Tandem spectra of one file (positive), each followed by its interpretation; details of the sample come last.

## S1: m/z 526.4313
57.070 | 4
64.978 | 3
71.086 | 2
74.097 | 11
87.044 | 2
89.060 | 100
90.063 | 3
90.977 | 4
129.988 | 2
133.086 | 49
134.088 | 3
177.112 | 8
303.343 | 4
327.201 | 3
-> Ion C27H60NO8+, likely [M+NH4]+ of C27H56O8; structure open. Class: Organooxygen compounds. (p = 0.95). RT 810 s.
Chance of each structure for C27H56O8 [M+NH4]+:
- 0.19 CCCCCCCCCCCCCOCCOCCOCCOCCOCCOCCOCCO
- 0.10 CCCCCCCCCCCC(C)OCCOCCOCCOCCOCCOCCOCCO (in silico)
- 0.71 not listed

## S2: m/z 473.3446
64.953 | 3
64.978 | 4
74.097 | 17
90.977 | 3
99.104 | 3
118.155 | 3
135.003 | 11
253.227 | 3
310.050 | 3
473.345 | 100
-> Unassigned. RT 810 s.

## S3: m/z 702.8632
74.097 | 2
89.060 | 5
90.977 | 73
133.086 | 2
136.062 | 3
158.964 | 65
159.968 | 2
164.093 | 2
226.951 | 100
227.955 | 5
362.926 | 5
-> Unassigned. RT 811 s.

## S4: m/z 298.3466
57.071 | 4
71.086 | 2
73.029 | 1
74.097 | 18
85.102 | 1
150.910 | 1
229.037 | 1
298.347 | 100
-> Composition C20H44N+; not identified further. Class: Organonitrogen compounds. (p = 1.00). RT 811 s.
Peak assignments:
- 57.071 C4H9+
- 71.086 C5H11+
- 74.097 C4H12N+
- 85.102 C6H13+
- 298.347 precursor

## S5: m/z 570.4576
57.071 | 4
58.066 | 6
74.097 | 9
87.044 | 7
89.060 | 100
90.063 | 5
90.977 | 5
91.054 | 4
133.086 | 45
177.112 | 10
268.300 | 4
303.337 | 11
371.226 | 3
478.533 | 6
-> Ion C29H64NO9+, likely [M+NH4]+ of C29H60O9; structure open. Class: Organooxygen compounds. (p = 0.92). RT 812 s.
Chance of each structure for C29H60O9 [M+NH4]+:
- 0.26 CCCCCCCCCCCC(C)OCCOCCOCCOCCOCCOCCOCCOCCO
- 0.14 CCCCCCCCCCCCCOCCOCCOCCOCCOCCOCCOCCOCCO
- 0.04 CCCCCCCCCCC(CC)OCCOCCOCCOCCOCCOCCOCCOCCO (in silico)
- 0.03 CCCCCCC(CCCCCC)OCCOCCOCCOCCOCCOCCOCCOCCO (in silico)
- 0.53 not listed
Peak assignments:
- 57.071 C4H9+
- 87.044 C4H7O2+
- 89.060 C4H9O2+
- 91.054 C7H7+
- 177.112 C8H17O4+
- 268.300 C18H38N+

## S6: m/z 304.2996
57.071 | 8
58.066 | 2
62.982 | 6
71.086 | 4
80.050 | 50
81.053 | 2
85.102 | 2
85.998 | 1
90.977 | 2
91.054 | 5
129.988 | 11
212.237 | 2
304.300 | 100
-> Cetylpyridinium, CCCCCCCCCCCCCCCC[n+]1ccccc1 or a close isomer (C21H38N, [M]+). Class: Pyridines and derivatives. (p = 0.93). RT 813 s.
Chance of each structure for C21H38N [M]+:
- 0.93 Cetylpyridinium, CCCCCCCCCCCCCCCC[n+]1ccccc1
- 0.07 not listed
Peak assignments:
- 57.071 C4H9+
- 58.066 C3H8N+
- 71.086 C5H11+
- 80.050 C5H6N+
- 91.054 C7H7+
- 304.300 precursor

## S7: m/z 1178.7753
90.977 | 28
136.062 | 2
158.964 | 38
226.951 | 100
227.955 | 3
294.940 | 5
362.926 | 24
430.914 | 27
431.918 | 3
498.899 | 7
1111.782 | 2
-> Unknown. RT 814 s.

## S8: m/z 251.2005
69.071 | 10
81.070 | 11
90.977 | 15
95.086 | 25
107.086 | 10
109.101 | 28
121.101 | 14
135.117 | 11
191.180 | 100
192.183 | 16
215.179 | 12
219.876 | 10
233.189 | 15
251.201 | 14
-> Ion C16H27O2+, likely [M+H]+ of C16H26O2; structure open. (p = 0.96). RT 826 s.
Chance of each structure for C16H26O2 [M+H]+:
- 0.37 Sclareolide, CC1(C)CCCC2(C)C1CCC1(C)OC(=O)CC12
- 0.04 CC1CCC2C(C)(C)CCCC23CC(=O)OC13C
- 0.04 CC1CC2C(C)(C)CCCC2(C)C2CC(=O)OC12
- 0.03 CC1CCCC2(C)C1CCC(C)C21CCC(=O)O1
- 0.52 not listed
Peak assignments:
- 69.071 C5H9+ (loss of C11H18O2)
- 81.070 C6H9+ (loss of C10H18O2)
- 95.086 C7H11+ (loss of C9H16O2)
- 107.086 C8H11+ (loss of C8H16O2)
- 109.101 C8H13+ (loss of C8H14O2)
- 135.117 C10H15+ (loss of C6H12O2)
- 191.180 C14H23+ (loss of C2H4O2)
- 215.179 C16H23+ (loss of 2 H2O)
- 251.201 precursor

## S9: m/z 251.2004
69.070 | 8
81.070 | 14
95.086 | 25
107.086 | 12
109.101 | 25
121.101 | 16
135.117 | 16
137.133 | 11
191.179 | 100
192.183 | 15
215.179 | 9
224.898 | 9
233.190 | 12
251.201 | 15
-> Ion C16H27O2+, likely [M+H]+ of C16H26O2; structure open. (p = 0.97). RT 831 s.
Chance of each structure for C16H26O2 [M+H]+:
- 0.38 Sclareolide, CC1(C)CCCC2(C)C1CCC1(C)OC(=O)CC12
- 0.04 CC1CCC2C(C)(C)CCCC23CC(=O)OC13C
- 0.04 CC1CC2C(C)(C)CCCC2(C)C2CC(=O)OC12
- 0.03 CC1CCCC2(C)C1CCC(C)C21CCC(=O)O1
- 0.51 not listed
Peak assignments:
- 69.070 C5H9+ (loss of C11H18O2)
- 81.070 C6H9+ (loss of C10H18O2)
- 95.086 C7H11+ (loss of C9H16O2)
- 107.086 C8H11+ (loss of C8H16O2)
- 109.101 C8H13+ (loss of C8H14O2)
- 135.117 C10H15+ (loss of C6H12O2)
- 137.133 C10H17+ (loss of C6H10O2)
- 191.179 C14H23+ (loss of C2H4O2)
- 233.190 C16H25O+ (loss of H2O)
- 251.201 precursor

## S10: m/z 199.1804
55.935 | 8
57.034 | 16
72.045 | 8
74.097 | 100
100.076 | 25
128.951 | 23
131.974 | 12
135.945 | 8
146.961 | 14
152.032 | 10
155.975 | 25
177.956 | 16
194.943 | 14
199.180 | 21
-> Ion C11H23N2O+, likely [M+H]+ of C11H22N2O; structure open. Class: Organic carbonic acids and derivatives. (p = 0.92). RT 836 s.
Chance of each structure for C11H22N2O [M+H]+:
- 0.45 3-cyclohexyl-1,1-diethylurea, CCN(CC)C(=O)NC1CCCCC1
- 0.55 not listed
Peak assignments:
- 57.034 C3H5O+ (loss of C8H18N2)
- 72.045 C3H6NO+ (loss of C8H17N)
- 74.097 C4H12N+ (loss of C7H11NO)
- 100.076 C5H10NO+ (loss of C6H13N)
- 199.180 precursor

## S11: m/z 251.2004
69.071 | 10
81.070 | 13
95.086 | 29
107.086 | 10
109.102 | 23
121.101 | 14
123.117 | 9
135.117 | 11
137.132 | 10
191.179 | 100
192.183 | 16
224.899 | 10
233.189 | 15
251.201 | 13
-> Ion C16H27O2+, likely [M+H]+ of C16H26O2; structure open. (p = 0.97). RT 837 s.
Chance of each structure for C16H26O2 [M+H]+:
- 0.38 Sclareolide, CC1(C)CCCC2(C)C1CCC1(C)OC(=O)CC12
- 0.04 CC1CCC2C(C)(C)CCCC23CC(=O)OC13C
- 0.04 CC1CC2C(C)(C)CCCC2(C)C2CC(=O)OC12
- 0.03 CC1CCCC2(C)C1CCC(C)C21CCC(=O)O1
- 0.51 not listed
Peak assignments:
- 69.071 C5H9+ (loss of C11H18O2)
- 81.070 C6H9+ (loss of C10H18O2)
- 95.086 C7H11+ (loss of C9H16O2)
- 107.086 C8H11+ (loss of C8H16O2)
- 109.102 C8H13+ (loss of C8H14O2)
- 123.117 C9H15+ (loss of C7H12O2)
- 135.117 C10H15+ (loss of C6H12O2)
- 137.132 C10H17+ (loss of C6H10O2)
- 191.179 C14H23+ (loss of C2H4O2)
- 251.201 precursor

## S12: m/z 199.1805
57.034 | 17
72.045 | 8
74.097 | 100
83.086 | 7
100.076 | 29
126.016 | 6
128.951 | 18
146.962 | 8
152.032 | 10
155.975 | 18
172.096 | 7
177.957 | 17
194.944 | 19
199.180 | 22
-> Ion C11H23N2O+, likely [M+H]+ of C11H22N2O; structure open. Class: Organic carbonic acids and derivatives. (p = 0.92). RT 842 s.
Chance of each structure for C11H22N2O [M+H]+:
- 0.45 3-cyclohexyl-1,1-diethylurea, CCN(CC)C(=O)NC1CCCCC1
- 0.55 not listed
Peak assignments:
- 57.034 C3H5O+ (loss of C8H18N2)
- 72.045 C3H6NO+ (loss of C8H17N)
- 74.097 C4H12N+ (loss of C7H11NO)
- 83.086 C6H11+ (loss of C5H12N2O)
- 100.076 C5H10NO+ (loss of C6H13N)
- 199.180 precursor

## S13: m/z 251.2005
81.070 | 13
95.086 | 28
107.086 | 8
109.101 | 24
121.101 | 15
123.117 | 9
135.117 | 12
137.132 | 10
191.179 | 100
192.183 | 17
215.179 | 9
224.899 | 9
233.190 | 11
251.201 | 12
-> Ion C16H27O2+, likely [M+H]+ of C16H26O2; structure open. (p = 0.97). RT 842 s.
Chance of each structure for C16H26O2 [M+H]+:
- 0.38 Sclareolide, CC1(C)CCCC2(C)C1CCC1(C)OC(=O)CC12
- 0.04 CC1CCC2C(C)(C)CCCC23CC(=O)OC13C
- 0.04 CC1CC2C(C)(C)CCCC2(C)C2CC(=O)OC12
- 0.03 CC1CCCC2(C)C1CCC(C)C21CCC(=O)O1
- 0.51 not listed
Peak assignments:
- 81.070 C6H9+ (loss of C10H18O2)
- 95.086 C7H11+ (loss of C9H16O2)
- 107.086 C8H11+ (loss of C8H16O2)
- 109.101 C8H13+ (loss of C8H14O2)
- 123.117 C9H15+ (loss of C7H12O2)
- 135.117 C10H15+ (loss of C6H12O2)
- 137.132 C10H17+ (loss of C6H10O2)
- 191.179 C14H23+ (loss of C2H4O2)
- 215.179 C16H23+ (loss of 2 H2O)
- 233.190 C16H25O+ (loss of H2O)
- 251.201 precursor

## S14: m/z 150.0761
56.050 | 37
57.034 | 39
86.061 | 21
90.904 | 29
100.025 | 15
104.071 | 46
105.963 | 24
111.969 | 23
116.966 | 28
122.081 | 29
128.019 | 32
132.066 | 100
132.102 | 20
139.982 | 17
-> Ion C5H12NO4+, likely [M+H]+ of C5H11NO4; structure open. (p = 0.93). RT 842 s.
Peak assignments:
- 56.050 C3H6N+ (loss of C2H6O4)
- 57.034 C3H5O+ (loss of C2H7NO3)
- 86.061 C4H8NO+ (loss of CH2O2 + H2O)
- 104.071 C4H10NO2+ (loss of CH2O2)
- 122.081 C4H12NO3+ (loss of CO)
- 132.066 C5H10NO3+ (loss of H2O)

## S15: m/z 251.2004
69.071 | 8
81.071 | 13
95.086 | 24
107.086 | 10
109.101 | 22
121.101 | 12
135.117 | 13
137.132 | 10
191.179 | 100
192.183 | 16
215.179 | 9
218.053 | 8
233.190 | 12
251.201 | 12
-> Ion C16H27O2+, likely [M+H]+ of C16H26O2; structure open. (p = 0.97). RT 847 s.
Chance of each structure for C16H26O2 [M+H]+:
- 0.38 Sclareolide, CC1(C)CCCC2(C)C1CCC1(C)OC(=O)CC12
- 0.04 CC1CCC2C(C)(C)CCCC23CC(=O)OC13C
- 0.04 CC1CC2C(C)(C)CCCC2(C)C2CC(=O)OC12
- 0.03 CC1CCCC2(C)C1CCC(C)C21CCC(=O)O1
- 0.51 not listed
Peak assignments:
- 69.071 C5H9+ (loss of C11H18O2)
- 81.071 C6H9+ (loss of C10H18O2)
- 95.086 C7H11+ (loss of C9H16O2)
- 107.086 C8H11+ (loss of C8H16O2)
- 109.101 C8H13+ (loss of C8H14O2)
- 135.117 C10H15+ (loss of C6H12O2)
- 137.132 C10H17+ (loss of C6H10O2)
- 191.179 C14H23+ (loss of C2H4O2)
- 215.179 C16H23+ (loss of 2 H2O)
- 233.190 C16H25O+ (loss of H2O)
- 251.201 precursor

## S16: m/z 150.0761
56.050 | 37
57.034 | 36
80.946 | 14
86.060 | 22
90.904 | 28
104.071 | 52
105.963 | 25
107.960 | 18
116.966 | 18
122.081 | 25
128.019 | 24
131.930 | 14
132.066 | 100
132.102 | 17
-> Ion C5H12NO4+, likely [M+H]+ of C5H11NO4; structure open. (p = 0.92). RT 848 s.
Peak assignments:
- 56.050 C3H6N+ (loss of C2H6O4)
- 57.034 C3H5O+ (loss of C2H7NO3)
- 86.060 C4H8NO+ (loss of CH2O2 + H2O)
- 104.071 C4H10NO2+ (loss of CH2O2)
- 122.081 C4H12NO3+ (loss of CO)
- 132.066 C5H10NO3+ (loss of H2O)

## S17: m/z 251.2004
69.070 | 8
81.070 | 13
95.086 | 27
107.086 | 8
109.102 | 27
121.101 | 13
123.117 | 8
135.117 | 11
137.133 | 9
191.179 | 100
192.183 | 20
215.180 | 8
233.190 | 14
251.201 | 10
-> Ion C16H27O2+, likely [M+H]+ of C16H26O2; structure open. (p = 0.98). RT 852 s.
Chance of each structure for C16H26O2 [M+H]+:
- 0.38 Sclareolide, CC1(C)CCCC2(C)C1CCC1(C)OC(=O)CC12
- 0.04 CC1CCC2C(C)(C)CCCC23CC(=O)OC13C
- 0.04 CC1CC2C(C)(C)CCCC2(C)C2CC(=O)OC12
- 0.03 CC1CCCC2(C)C1CCC(C)C21CCC(=O)O1
- 0.51 not listed
Peak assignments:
- 69.070 C5H9+ (loss of C11H18O2)
- 81.070 C6H9+ (loss of C10H18O2)
- 95.086 C7H11+ (loss of C9H16O2)
- 107.086 C8H11+ (loss of C8H16O2)
- 109.102 C8H13+ (loss of C8H14O2)
- 123.117 C9H15+ (loss of C7H12O2)
- 135.117 C10H15+ (loss of C6H12O2)
- 137.133 C10H17+ (loss of C6H10O2)
- 191.179 C14H23+ (loss of C2H4O2)
- 215.180 C16H23+ (loss of 2 H2O)
- 233.190 C16H25O+ (loss of H2O)
- 251.201 precursor

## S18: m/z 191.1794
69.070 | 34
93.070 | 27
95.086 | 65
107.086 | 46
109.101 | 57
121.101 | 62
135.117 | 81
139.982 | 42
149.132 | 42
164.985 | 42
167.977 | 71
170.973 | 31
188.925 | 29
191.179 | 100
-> Composition C14H23+; not identified further. (p = 1.00). RT 853 s.
Peak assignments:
- 69.070 C5H9+ (loss of C9H14)
- 93.070 C7H9+ (loss of C7H14)
- 95.086 C7H11+ (loss of C7H12)
- 107.086 C8H11+ (loss of C6H12)
- 109.101 C8H13+ (loss of C6H10)
- 135.117 C10H15+ (loss of C4H8)
- 149.132 C11H17+ (loss of C3H6)
- 191.179 precursor

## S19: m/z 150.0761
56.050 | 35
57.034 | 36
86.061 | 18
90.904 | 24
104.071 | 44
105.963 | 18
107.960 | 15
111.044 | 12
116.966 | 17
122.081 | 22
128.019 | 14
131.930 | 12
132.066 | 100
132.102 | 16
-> Ion C5H12NO4+, likely [M+H]+ of C5H11NO4; structure open. (p = 0.91). RT 853 s.
Peak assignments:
- 56.050 C3H6N+ (loss of C2H6O4)
- 57.034 C3H5O+ (loss of C2H7NO3)
- 86.061 C4H8NO+ (loss of CH2O2 + H2O)
- 104.071 C4H10NO2+ (loss of CH2O2)
- 122.081 C4H12NO3+ (loss of CO)
- 132.066 C5H10NO3+ (loss of H2O)

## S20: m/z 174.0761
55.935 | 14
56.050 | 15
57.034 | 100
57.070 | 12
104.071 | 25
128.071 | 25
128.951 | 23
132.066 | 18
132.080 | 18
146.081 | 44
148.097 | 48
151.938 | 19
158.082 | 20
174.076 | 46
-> Composition C7H12NO4+; not identified further. (p = 0.98). RT 857 s.
Peak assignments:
- 56.050 C3H6N+ (loss of C4H6O4)
- 57.034 C3H5O+ (loss of C4H7NO3)
- 57.070 C4H9+ (loss of C3H3NO4)
- 104.071 C4H10NO2+ (loss of C3H2O2)
- 128.071 C6H10NO2+ (loss of CH2O2)
- 132.066 C5H10NO3+ (loss of C2H2O)
- 146.081 C6H12NO3+ (loss of CO)
- 174.076 precursor

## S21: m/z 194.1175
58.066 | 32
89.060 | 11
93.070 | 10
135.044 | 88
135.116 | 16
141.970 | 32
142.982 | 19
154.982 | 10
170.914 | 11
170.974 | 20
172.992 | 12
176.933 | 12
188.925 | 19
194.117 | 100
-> Composition C11H16NO2+; not identified further. (p = 0.96). RT 857 s.
Peak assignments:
- 58.066 C3H8N+ (loss of C8H8O2)
- 93.070 C7H9+ (loss of C4H7NO2)
- 135.044 C8H7O2+ (loss of C3H9N)
- 135.116 C10H15+ (loss of CHNO2)
- 194.117 precursor

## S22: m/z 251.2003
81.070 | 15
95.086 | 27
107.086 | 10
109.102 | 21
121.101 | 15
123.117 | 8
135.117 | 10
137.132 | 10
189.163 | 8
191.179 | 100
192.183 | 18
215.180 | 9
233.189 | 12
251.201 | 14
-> Ion C16H27O2+, likely [M+H]+ of C16H26O2; structure open. (p = 0.97). RT 857 s.
Chance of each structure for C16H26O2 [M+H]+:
- 0.38 Sclareolide, CC1(C)CCCC2(C)C1CCC1(C)OC(=O)CC12
- 0.04 CC1CCC2C(C)(C)CCCC23CC(=O)OC13C
- 0.04 CC1CC2C(C)(C)CCCC2(C)C2CC(=O)OC12
- 0.03 CC1CCCC2(C)C1CCC(C)C21CCC(=O)O1
- 0.51 not listed
Peak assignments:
- 81.070 C6H9+ (loss of C10H18O2)
- 95.086 C7H11+ (loss of C9H16O2)
- 107.086 C8H11+ (loss of C8H16O2)
- 109.102 C8H13+ (loss of C8H14O2)
- 123.117 C9H15+ (loss of C7H12O2)
- 135.117 C10H15+ (loss of C6H12O2)
- 137.132 C10H17+ (loss of C6H10O2)
- 189.163 C14H21+ (loss of C2H6O2)
- 191.179 C14H23+ (loss of C2H4O2)
- 215.180 C16H23+ (loss of 2 H2O)
- 251.201 precursor

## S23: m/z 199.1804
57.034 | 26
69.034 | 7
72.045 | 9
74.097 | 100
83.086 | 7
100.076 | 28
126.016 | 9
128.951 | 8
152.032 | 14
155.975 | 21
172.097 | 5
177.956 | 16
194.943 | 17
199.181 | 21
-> Ion C11H23N2O+, likely [M+H]+ of C11H22N2O; structure open. Class: Organic carbonic acids and derivatives. (p = 0.92). RT 858 s.
Chance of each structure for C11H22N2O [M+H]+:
- 0.45 3-cyclohexyl-1,1-diethylurea, CCN(CC)C(=O)NC1CCCCC1
- 0.55 not listed
Peak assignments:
- 57.034 C3H5O+ (loss of C8H18N2)
- 69.034 C4H5O+ (loss of C7H18N2)
- 72.045 C3H6NO+ (loss of C8H17N)
- 74.097 C4H12N+ (loss of C7H11NO)
- 83.086 C6H11+ (loss of C5H12N2O)
- 100.076 C5H10NO+ (loss of C6H13N)
- 199.181 precursor

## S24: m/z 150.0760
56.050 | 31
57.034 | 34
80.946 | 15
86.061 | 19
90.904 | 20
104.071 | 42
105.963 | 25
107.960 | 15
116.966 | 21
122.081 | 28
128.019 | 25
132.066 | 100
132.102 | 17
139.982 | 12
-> Ion C5H12NO4+, likely [M+H]+ of C5H11NO4; structure open. (p = 0.93). RT 859 s.
Peak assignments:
- 56.050 C3H6N+ (loss of C2H6O4)
- 57.034 C3H5O+ (loss of C2H7NO3)
- 86.061 C4H8NO+ (loss of CH2O2 + H2O)
- 104.071 C4H10NO2+ (loss of CH2O2)
- 122.081 C4H12NO3+ (loss of CO)
- 132.066 C5H10NO3+ (loss of H2O)

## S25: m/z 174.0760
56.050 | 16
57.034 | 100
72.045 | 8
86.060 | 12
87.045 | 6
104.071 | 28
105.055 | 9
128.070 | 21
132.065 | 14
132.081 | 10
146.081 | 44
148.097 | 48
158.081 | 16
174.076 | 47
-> Composition C7H12NO4+; not identified further. (p = 0.98). RT 862 s.
Peak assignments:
- 56.050 C3H6N+ (loss of C4H6O4)
- 57.034 C3H5O+ (loss of C4H7NO3)
- 72.045 C3H6NO+ (loss of C4H6O3)
- 86.060 C4H8NO+ (loss of C3H4O3)
- 87.045 C4H7O2+ (loss of C3H5NO2)
- 104.071 C4H10NO2+ (loss of C3H2O2)
- 105.055 C4H9O3+ (loss of C3H3NO)
- 128.070 C6H10NO2+ (loss of CH2O2)
- 132.065 C5H10NO3+ (loss of C2H2O)
- 146.081 C6H12NO3+ (loss of CO)
- 174.076 precursor

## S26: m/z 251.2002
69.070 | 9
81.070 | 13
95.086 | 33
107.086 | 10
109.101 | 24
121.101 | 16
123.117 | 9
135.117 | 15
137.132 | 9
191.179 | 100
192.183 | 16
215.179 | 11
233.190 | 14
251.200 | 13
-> Ion C16H27O2+, likely [M+H]+ of C16H26O2; structure open. (p = 0.97). RT 864 s.
Chance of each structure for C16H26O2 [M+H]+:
- 0.38 Sclareolide, CC1(C)CCCC2(C)C1CCC1(C)OC(=O)CC12
- 0.04 CC1CCC2C(C)(C)CCCC23CC(=O)OC13C
- 0.04 CC1CC2C(C)(C)CCCC2(C)C2CC(=O)OC12
- 0.03 CC1CCCC2(C)C1CCC(C)C21CCC(=O)O1
- 0.51 not listed
Peak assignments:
- 69.070 C5H9+ (loss of C11H18O2)
- 81.070 C6H9+ (loss of C10H18O2)
- 95.086 C7H11+ (loss of C9H16O2)
- 107.086 C8H11+ (loss of C8H16O2)
- 109.101 C8H13+ (loss of C8H14O2)
- 123.117 C9H15+ (loss of C7H12O2)
- 135.117 C10H15+ (loss of C6H12O2)
- 137.132 C10H17+ (loss of C6H10O2)
- 191.179 C14H23+ (loss of C2H4O2)
- 215.179 C16H23+ (loss of 2 H2O)
- 233.190 C16H25O+ (loss of H2O)
- 251.200 precursor

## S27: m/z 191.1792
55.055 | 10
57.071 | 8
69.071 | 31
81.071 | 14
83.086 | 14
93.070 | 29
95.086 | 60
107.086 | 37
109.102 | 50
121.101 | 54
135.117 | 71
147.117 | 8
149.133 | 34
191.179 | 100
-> Composition C14H23+; not identified further. (p = 1.00). RT 864 s.
Peak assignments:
- 55.055 C4H7+ (loss of C10H16)
- 57.071 C4H9+ (loss of C10H14)
- 69.071 C5H9+ (loss of C9H14)
- 81.071 C6H9+ (loss of C8H14)
- 83.086 C6H11+ (loss of C8H12)
- 93.070 C7H9+ (loss of C7H14)
- 95.086 C7H11+ (loss of C7H12)
- 107.086 C8H11+ (loss of C6H12)
- 109.102 C8H13+ (loss of C6H10)
- 135.117 C10H15+ (loss of C4H8)
- 147.117 C11H15+ (loss of C3H8)
- 149.133 C11H17+ (loss of C3H6)
- 191.179 precursor

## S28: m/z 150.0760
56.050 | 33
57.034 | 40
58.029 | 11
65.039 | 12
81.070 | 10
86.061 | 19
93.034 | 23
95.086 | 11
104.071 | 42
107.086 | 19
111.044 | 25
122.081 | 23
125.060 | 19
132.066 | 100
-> Ion C5H12NO4+, likely [M+H]+ of C5H11NO4; structure open. (p = 0.93). RT 865 s.
Peak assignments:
- 56.050 C3H6N+ (loss of C2H6O4)
- 57.034 C3H5O+ (loss of C2H7NO3)
- 58.029 C2H4NO+ (loss of C3H8O3)
- 86.061 C4H8NO+ (loss of CH2O2 + H2O)
- 104.071 C4H10NO2+ (loss of CH2O2)
- 122.081 C4H12NO3+ (loss of CO)
- 132.066 C5H10NO3+ (loss of H2O)

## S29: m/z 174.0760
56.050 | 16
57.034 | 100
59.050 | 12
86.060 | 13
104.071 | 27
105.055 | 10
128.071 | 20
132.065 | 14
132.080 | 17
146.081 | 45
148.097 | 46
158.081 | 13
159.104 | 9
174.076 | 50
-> Composition C7H12NO4+; not identified further. (p = 0.98). RT 867 s.
Chance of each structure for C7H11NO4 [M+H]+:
- 0.19 2-(2-oxobutanoylamino)propanoic acid, CCC(=O)C(=O)NC(C)C(=O)O
- 0.81 not listed
Peak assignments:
- 56.050 C3H6N+ (loss of C4H6O4)
- 57.034 C3H5O+ (loss of C4H7NO3)
- 59.050 C3H7O+ (loss of C4H5NO3)
- 86.060 C4H8NO+ (loss of C3H4O3)
- 104.071 C4H10NO2+ (loss of C3H2O2)
- 105.055 C4H9O3+ (loss of C3H3NO)
- 128.071 C6H10NO2+ (loss of CH2O2)
- 132.065 C5H10NO3+ (loss of C2H2O)
- 146.081 C6H12NO3+ (loss of CO)
- 174.076 precursor

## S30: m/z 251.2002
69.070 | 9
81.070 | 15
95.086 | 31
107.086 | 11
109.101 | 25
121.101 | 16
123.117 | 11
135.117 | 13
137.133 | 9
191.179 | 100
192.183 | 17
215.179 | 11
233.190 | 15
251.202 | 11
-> Ion C16H27O2+, likely [M+H]+ of C16H26O2; structure open. (p = 0.98). RT 869 s.
Chance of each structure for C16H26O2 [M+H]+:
- 0.38 Sclareolide, CC1(C)CCCC2(C)C1CCC1(C)OC(=O)CC12
- 0.04 CC1CCC2C(C)(C)CCCC23CC(=O)OC13C
- 0.04 CC1CC2C(C)(C)CCCC2(C)C2CC(=O)OC12
- 0.03 CC1CCCC2(C)C1CCC(C)C21CCC(=O)O1
- 0.51 not listed
Peak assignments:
- 69.070 C5H9+ (loss of C11H18O2)
- 81.070 C6H9+ (loss of C10H18O2)
- 95.086 C7H11+ (loss of C9H16O2)
- 107.086 C8H11+ (loss of C8H16O2)
- 109.101 C8H13+ (loss of C8H14O2)
- 123.117 C9H15+ (loss of C7H12O2)
- 135.117 C10H15+ (loss of C6H12O2)
- 137.133 C10H17+ (loss of C6H10O2)
- 191.179 C14H23+ (loss of C2H4O2)
- 215.179 C16H23+ (loss of 2 H2O)
- 233.190 C16H25O+ (loss of H2O)
- 251.202 precursor

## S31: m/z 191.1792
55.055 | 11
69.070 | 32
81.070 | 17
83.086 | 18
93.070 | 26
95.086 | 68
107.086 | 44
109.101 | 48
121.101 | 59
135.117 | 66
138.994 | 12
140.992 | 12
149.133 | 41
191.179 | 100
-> Composition C14H23+; not identified further. (p = 1.00). RT 870 s.
Peak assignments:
- 55.055 C4H7+ (loss of C10H16)
- 69.070 C5H9+ (loss of C9H14)
- 81.070 C6H9+ (loss of C8H14)
- 83.086 C6H11+ (loss of C8H12)
- 93.070 C7H9+ (loss of C7H14)
- 95.086 C7H11+ (loss of C7H12)
- 107.086 C8H11+ (loss of C6H12)
- 109.101 C8H13+ (loss of C6H10)
- 135.117 C10H15+ (loss of C4H8)
- 149.133 C11H17+ (loss of C3H6)
- 191.179 precursor

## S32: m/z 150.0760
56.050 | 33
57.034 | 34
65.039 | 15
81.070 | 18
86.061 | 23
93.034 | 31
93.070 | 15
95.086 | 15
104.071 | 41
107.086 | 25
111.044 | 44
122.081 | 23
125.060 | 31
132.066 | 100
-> Ion C5H12NO4+, likely [M+H]+ of C5H11NO4; structure open. (p = 0.93). RT 871 s.
Peak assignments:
- 56.050 C3H6N+ (loss of C2H6O4)
- 57.034 C3H5O+ (loss of C2H7NO3)
- 86.061 C4H8NO+ (loss of CH2O2 + H2O)
- 104.071 C4H10NO2+ (loss of CH2O2)
- 122.081 C4H12NO3+ (loss of CO)
- 132.066 C5H10NO3+ (loss of H2O)

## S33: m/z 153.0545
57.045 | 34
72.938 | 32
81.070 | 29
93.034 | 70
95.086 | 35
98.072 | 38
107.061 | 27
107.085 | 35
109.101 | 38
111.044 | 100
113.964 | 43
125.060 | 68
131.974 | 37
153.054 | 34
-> Composition C8H9O3+; not identified further. (p = 1.00). RT 871 s.
Chance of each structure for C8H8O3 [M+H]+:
- 0.04 Vanillin, COc1cc(C=O)ccc1O
- 0.04 3,10-dioxatricyclo[5.2.1.02,6]dec-8-en-4-one, O=C1CC2C3C=CC(O3)C2O1
- 0.03 7-methylidene-3,9-dioxatricyclo[4.3.0.02,4]nonan-8-one, C=C1C(=O)OC2C1CC1OC12
- 0.89 not listed
Peak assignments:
- 81.070 C6H9+ (loss of C2O3)
- 93.034 C6H5O+ (loss of C2H4O2)
- 111.044 C6H7O2+ (loss of C2H2O)
- 125.060 C7H9O2+ (loss of CO)
- 153.054 precursor

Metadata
Source given for the study: environmental samples
Acquired on: Q Exactive HF
Preparation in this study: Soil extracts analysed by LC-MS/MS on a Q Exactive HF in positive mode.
Material: forest soil
Setting: forest
Method: positive mode LC-MS/MS, Q Exactive HF
Data set: Tuebingen Forest Soil Meta-Metabolome
Repository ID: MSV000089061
